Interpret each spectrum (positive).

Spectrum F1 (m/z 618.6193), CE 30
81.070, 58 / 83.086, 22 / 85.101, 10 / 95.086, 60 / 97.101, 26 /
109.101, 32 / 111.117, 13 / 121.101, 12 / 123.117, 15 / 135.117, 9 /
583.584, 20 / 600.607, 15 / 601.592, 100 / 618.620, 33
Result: Ion formula probably C41H80NO2+. tR 7.8 min.
Peak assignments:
618.620 C41H80NO2+ precursor
601.592 C41H77O2+ (loss of NH3)
600.607 C41H78NO+ (loss of H2O)
135.117 C10H15+
123.117 C9H15+
121.101 C9H13+
111.117 C8H15+
109.101 C8H13+
97.101 C7H13+
95.086 C7H11+
85.101 C6H13+
83.086 C6H11+
81.070 C6H9+

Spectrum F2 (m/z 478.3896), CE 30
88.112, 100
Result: The ion is C29H52NO4+. tR 7.9 min.
Peak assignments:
88.112 C5H14N+

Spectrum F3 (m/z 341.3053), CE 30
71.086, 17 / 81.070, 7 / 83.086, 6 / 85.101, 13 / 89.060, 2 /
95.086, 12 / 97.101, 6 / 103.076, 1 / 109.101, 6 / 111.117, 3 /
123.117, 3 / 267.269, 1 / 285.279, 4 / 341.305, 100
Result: The ion is C21H41O3+. May be an in-source fragment. tR 8.1 min.
Peak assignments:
341.305 C21H41O3+ precursor
285.279 C18H37O2+ (loss of C3H4O)
267.269 C18H35O+ (loss of C3H6O2)
123.117 C9H15+
111.117 C8H15+
109.101 C8H13+
103.076 C5H11O2+
97.101 C7H13+
95.086 C7H11+
85.101 C6H13+
83.086 C6H11+
81.070 C6H9+
71.086 C5H11+

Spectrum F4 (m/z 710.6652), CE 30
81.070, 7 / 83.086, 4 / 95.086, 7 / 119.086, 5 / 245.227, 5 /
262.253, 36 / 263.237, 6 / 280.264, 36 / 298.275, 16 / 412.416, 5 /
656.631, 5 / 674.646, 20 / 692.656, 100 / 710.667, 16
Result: Ion C44H88NO5+, likely [M+H]+ of C44H87NO5; structure open. tR 7.9 min.
Peak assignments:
710.667 C44H88NO5+ precursor
692.656 C44H86NO4+ (loss of H2O)
674.646 C44H84NO3+ (loss of 2 H2O)
412.416 C26H54NO2+
298.275 C18H36NO2+
280.264 C18H34NO+
263.237 C18H31O+
262.253 C18H32N+
245.227 C18H29+
119.086 C9H11+
95.086 C7H11+
83.086 C6H11+
81.070 C6H9+

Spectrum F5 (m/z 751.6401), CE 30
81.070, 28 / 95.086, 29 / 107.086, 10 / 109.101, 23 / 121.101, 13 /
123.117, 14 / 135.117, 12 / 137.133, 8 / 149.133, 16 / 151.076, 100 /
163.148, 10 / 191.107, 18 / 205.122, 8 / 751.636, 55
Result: Ion formula probably C53H83O2+. tR 7.7 min.
Possible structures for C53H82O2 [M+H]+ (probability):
plastochromanol 8, CC(C)=CCCC(C)=CCCC(C)=CCCC(C)=CCCC(C)=CCCC(C)=CCCC(C)=CCCC(C)=CCCC1(C)CCc2cc(O)c(C)c(C)c2O1, p=8%
plastoquinol-9, CC(C)=CCCC(C)=CCCC(C)=CCCC(C)=CCCC(C)=CCCC(C)=CCCC(C)=CCCC(C)=CCCC(C)=CCc1cc(O)c(C)c(C)c1O, p=8%
not listed, p=84%
Peak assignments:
751.636 C53H83O2+ precursor
205.122 C13H17O2+
191.107 C12H15O2+
163.148 C12H19+
151.076 C9H11O2+
149.133 C11H17+
137.133 C10H17+
135.117 C10H15+
123.117 C9H15+
121.101 C9H13+
109.101 C8H13+
107.086 C8H11+
95.086 C7H11+
81.070 C6H9+

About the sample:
Source: Arabidopsis thaliana
Acquired on: Thermo Q Exactive HF hybrid Orbitrap
Run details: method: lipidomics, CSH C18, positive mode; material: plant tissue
Project: Arabidopsis Nit1 knockout metabolomics
